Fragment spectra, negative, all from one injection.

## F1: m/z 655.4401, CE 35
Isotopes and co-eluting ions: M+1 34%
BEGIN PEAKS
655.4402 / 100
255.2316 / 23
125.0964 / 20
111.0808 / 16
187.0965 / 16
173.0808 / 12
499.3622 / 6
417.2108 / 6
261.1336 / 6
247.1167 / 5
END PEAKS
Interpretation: Composition C36H63O10-; not identified further. Confidence 0.99. It comes off at 2.3 min.
Peaks: 111.0808: C7H11O-; 125.0964: C8H13O-; 173.0808: C8H13O4-; 187.0965: C9H15O4-; 247.1167: C11H19O6-; 255.2316: C16H31O2-; 261.1336: C12H21O6-; 417.2108: C20H33O9-; 499.3622: C28H51O7-; 655.4402: C36H63O10- precursor

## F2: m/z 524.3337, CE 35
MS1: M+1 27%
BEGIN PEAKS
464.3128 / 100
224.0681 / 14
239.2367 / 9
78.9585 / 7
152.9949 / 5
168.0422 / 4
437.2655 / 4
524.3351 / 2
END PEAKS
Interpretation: Composition C25H51NO8P-; not identified further. Likely class: Glycerophospholipids. Confidence 0.99. It comes off at 2.6 min.
Peaks: 78.9585: O3P-; 152.9949: C3H6O5P-; 168.0422: C4H11NO4P-; 224.0681: C7H15NO5P-; 239.2367: C16H31O-; 464.3128: C23H47NO6P- loss of C2H4O2; 524.3351: C25H51NO8P- precursor

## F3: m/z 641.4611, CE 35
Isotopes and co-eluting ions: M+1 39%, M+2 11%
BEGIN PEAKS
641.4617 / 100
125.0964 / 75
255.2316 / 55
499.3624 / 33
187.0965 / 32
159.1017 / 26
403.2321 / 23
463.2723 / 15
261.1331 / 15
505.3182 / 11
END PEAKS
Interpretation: Composition C36H65O9-; not identified further. Confidence 0.99. It comes off at 2.7 min.
Peaks: 125.0964: C8H13O-; 159.1017: C8H15O3-; 187.0965: C9H15O4-; 255.2316: C16H31O2-; 261.1331: C12H21O6-; 403.2321: C20H35O8-; 499.3624: C28H51O7-; 641.4617: C36H65O9- precursor

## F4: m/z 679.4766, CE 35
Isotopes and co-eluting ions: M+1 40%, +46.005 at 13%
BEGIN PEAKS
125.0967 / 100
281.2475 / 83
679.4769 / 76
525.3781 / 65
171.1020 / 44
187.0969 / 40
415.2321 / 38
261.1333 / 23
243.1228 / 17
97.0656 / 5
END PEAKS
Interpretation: Composition C39H67O9-; not identified further. Confidence 0.98. It comes off at 2.9 min.
Peaks: 97.0656: C6H9O-; 125.0967: C8H13O-; 171.1020: C9H15O3-; 187.0969: C9H15O4-; 243.1228: C12H19O5-; 261.1333: C12H21O6-; 281.2475: C18H33O2-; 415.2321: C21H35O8-; 525.3781: C30H53O7-; 679.4769: C39H67O9- precursor

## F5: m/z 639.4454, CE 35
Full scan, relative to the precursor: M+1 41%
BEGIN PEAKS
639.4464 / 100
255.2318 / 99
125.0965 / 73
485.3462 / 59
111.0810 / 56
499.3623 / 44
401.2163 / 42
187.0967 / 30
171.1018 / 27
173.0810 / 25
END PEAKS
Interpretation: Composition C36H63O9-; not identified further. Likely class: Glycerolipids. Confidence 0.99. It comes off at 2.8 min.
Peaks: 111.0810: C7H11O-; 125.0965: C8H13O-; 171.1018: C9H15O3-; 173.0810: C8H13O4-; 187.0967: C9H15O4-; 255.2318: C16H31O2-; 401.2163: C20H33O8-; 485.3462: C27H49O7-; 499.3623: C28H51O7-; 639.4464: C36H63O9- precursor

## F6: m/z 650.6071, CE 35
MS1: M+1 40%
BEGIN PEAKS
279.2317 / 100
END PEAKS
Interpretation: Formula only (level 4): ion C41H80NO4-; adduct uncertain. It comes off at 2.6 min.
Peaks: 279.2317: C18H31O2-

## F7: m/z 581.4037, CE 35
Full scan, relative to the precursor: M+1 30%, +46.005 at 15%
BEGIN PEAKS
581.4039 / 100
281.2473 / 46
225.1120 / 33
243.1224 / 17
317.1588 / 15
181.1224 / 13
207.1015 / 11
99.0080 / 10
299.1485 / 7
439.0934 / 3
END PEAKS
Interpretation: C33H57O8-; most likely C33H58O8 as [M-H]-. No structure assigned. Confidence 0.99. It comes off at 2.3 min.
Peaks: 99.0080: C4H3O3-; 181.1224: C11H17O2-; 207.1015: C12H15O3-; 225.1120: C12H17O4-; 243.1224: C12H19O5-; 281.2473: C18H33O2-; 299.1485: C15H23O6-; 317.1588: C15H25O7-; 581.4039: C33H57O8- precursor

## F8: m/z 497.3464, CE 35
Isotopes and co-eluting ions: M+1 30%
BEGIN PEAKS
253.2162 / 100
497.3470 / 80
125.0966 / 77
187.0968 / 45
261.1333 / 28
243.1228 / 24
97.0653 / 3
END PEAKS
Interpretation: Composition C28H49O7-; not identified further. Likely class: Glycerolipids. Confidence 0.99. It comes off at 2.3 min.
Peaks: 125.0966: C8H13O-; 187.0968: C9H15O4-; 243.1228: C12H19O5-; 253.2162: C16H29O2-; 261.1333: C12H21O6-; 497.3470: C28H49O7- precursor

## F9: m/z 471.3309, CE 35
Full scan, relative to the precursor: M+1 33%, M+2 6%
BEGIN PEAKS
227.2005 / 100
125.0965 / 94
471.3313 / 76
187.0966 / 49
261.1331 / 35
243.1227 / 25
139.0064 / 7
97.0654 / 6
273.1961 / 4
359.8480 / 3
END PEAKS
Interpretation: Composition C26H47O7-; not identified further. Likely class: Glycerolipids. Confidence 0.99. It comes off at 2.3 min.
Peaks: 97.0654: C6H9O-; 125.0965: C8H13O-; 187.0966: C9H15O4-; 227.2005: C14H27O2-; 243.1227: C12H19O5-; 261.1331: C12H21O6-; 471.3313: C26H47O7- precursor

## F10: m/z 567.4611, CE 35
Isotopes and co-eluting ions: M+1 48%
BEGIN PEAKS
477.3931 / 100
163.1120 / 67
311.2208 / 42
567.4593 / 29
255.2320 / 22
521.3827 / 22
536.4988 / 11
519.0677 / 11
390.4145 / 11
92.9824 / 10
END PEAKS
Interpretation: Best ion formula, uncertain: C34H63O6-. Confidence 0.53. It comes off at 3.3 min.
Peaks: 92.9824: CHO5-; 163.1120: C11H15O-; 255.2320: C16H31O2-; 311.2208: C18H31O4-; 477.3931: C30H53O4- loss of C4H10O2; 567.4593: C34H63O6- precursor

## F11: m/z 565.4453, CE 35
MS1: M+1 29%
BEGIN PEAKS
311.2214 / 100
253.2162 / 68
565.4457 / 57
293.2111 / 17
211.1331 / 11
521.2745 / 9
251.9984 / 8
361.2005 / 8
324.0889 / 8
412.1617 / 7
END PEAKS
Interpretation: Composition C34H61O6-; not identified further. Likely class: Fatty Acyls. Confidence 0.98. It comes off at 2.8 min.
Peaks: 211.1331: C12H19O3-; 253.2162: C16H29O2-; 293.2111: C18H29O3-; 311.2214: C18H31O4-; 565.4457: C34H61O6- precursor

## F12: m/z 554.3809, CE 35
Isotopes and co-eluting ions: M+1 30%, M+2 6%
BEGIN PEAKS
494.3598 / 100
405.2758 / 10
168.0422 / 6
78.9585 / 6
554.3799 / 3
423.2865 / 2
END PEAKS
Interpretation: Composition C27H57NO8P-; not identified further. Likely class: Glycerophospholipids. Confidence 0.98. It comes off at 3.1 min.
Peaks: 78.9585: O3P-; 168.0422: C4H11NO4P-; 405.2758: C21H42O5P-; 494.3598: C25H53NO6P- loss of C2H4O2; 554.3799: C27H57NO8P- precursor

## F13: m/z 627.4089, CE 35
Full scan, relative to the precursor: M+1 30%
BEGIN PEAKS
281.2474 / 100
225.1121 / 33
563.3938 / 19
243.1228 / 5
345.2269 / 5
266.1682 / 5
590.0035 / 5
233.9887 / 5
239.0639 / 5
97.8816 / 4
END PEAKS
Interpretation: C34H59O10-; most likely C33H58O8 as [M+HCOO]-. No structure assigned. Confidence 0.94. It comes off at 2.9 min.
Peaks: 225.1121: C12H17O4-; 243.1228: C12H19O5-; 281.2474: C18H33O2-; 345.2269: C18H33O6-; 563.3938: C33H55O7- loss of CH2O2 + H2O

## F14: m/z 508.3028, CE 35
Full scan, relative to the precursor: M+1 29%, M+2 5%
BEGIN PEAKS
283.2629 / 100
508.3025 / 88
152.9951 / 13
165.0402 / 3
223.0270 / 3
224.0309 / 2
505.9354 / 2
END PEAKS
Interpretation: C24H47NO8P-; most likely C24H48NO8P as [M-H]-. No structure assigned. Likely class: Glycerophospholipids. Confidence 0.97. It comes off at 2.3 min.
Structure candidates for C24H48NO8P [M-H]-, most likely first: CCCCCCCCCCCCCCCCCC(=O)OCC(O)COP(=O)(O)OCCNC=O (in silico) 0.20; CCCCCCCCCCCCCCCCCC(=O)OCC(COP(=O)(O)OCCN)OC=O 0.04; none of these 0.76
Peaks: 152.9951: C3H6O5P-; 283.2629: C18H35O2-; 508.3025: C24H47NO8P- precursor

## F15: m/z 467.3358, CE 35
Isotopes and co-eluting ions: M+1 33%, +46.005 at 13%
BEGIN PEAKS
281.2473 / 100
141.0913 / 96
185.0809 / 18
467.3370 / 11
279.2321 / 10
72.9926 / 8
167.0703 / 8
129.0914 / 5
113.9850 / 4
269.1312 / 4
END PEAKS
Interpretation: C27H47O6-; most likely C27H48O6 as [M-H]-. No structure assigned. Confidence 0.95. It comes off at 2.4 min.
Peaks: 72.9926: C2HO3-; 129.0914: C7H13O2-; 141.0913: C8H13O2-; 167.0703: C9H11O3-; 185.0809: C9H13O4-; 279.2321: C18H31O2-; 281.2473: C18H33O2-; 467.3370: C27H47O6- precursor

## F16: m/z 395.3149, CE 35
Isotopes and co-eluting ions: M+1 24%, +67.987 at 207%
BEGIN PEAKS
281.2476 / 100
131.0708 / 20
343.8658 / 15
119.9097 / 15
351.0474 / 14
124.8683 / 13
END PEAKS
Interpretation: Composition C24H43O4-; not identified further. Confidence 0.92. It comes off at 2.7 min.
Peaks: 131.0708: C6H11O3-; 281.2476: C18H33O2-

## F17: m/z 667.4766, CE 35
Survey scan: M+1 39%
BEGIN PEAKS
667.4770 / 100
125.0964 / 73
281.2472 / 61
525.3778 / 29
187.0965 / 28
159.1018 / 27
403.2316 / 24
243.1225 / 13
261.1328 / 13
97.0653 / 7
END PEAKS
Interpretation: Composition C38H67O9-; not identified further. Confidence 0.98. It comes off at 2.7 min.
Peaks: 97.0653: C6H9O-; 125.0964: C8H13O-; 159.1018: C8H15O3-; 187.0965: C9H15O4-; 243.1225: C12H19O5-; 261.1328: C12H21O6-; 281.2472: C18H33O2-; 403.2316: C20H35O8-; 525.3778: C30H53O7-; 667.4770: C38H67O9- precursor

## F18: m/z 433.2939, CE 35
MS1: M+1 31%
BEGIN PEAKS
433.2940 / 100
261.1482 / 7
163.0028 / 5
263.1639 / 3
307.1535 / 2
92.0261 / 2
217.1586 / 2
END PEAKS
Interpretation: C26H41O5-; most likely C26H42O5 as [M-H]-. No structure assigned. Likely class: Benzene and substituted derivatives. Confidence 0.93. It comes off at 3.4 min.
Structure candidates for C26H42O5 [M-H]-, most likely first: bis(7-methyloctyl) 4-hydroxybenzene-1,2-dicarboxylate, CC(C)CCCCCCOC(=O)c1ccc(O)cc1C(=O)OCCCCCCC(C)C 0.19; CCCCCCCCCOC(=O)c1ccc(O)cc1C(=O)OCCCCCCCCC (in silico) 0.03; none of these 0.78
Peaks: 92.0261: C6H4O-•; 217.1586: C15H21O-; 261.1482: C16H21O3-; 263.1639: C16H23O3-; 307.1535: C17H23O5-; 433.2940: C26H41O5- precursor

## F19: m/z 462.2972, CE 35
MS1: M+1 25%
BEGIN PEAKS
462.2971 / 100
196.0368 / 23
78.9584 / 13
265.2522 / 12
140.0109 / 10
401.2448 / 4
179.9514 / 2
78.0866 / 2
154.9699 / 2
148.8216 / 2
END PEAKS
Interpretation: Composition C23H45NO6P-; not identified further. Likely class: Glycerophospholipids. Confidence 0.99. It comes off at 2.7 min.
Peaks: 78.9584: O3P-; 140.0109: C2H7NO4P-; 196.0368: C5H11NO5P-; 265.2522: C18H33O-; 401.2448: C21H38O5P- loss of C2H7NO; 462.2971: C23H45NO6P- precursor

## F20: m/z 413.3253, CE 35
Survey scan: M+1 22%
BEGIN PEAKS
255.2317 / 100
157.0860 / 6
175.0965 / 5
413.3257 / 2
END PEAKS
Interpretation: Composition C24H45O5-; not identified further. Confidence 0.98. It comes off at 2.5 min.
Peaks: 157.0860: C8H13O3-; 175.0965: C8H15O4-; 255.2317: C16H31O2-; 413.3257: C24H45O5- precursor

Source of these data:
Sample origin: Homo sapiens
Instrument: Obitrap ID-X Tribrid
This injection: decomposition stage: Fresh; method: HILIC, negative ESI, metabolomics; material: tibial bone; time: 2-10 days (fresh, pre-placement); clinical group: deceased body donor
Study: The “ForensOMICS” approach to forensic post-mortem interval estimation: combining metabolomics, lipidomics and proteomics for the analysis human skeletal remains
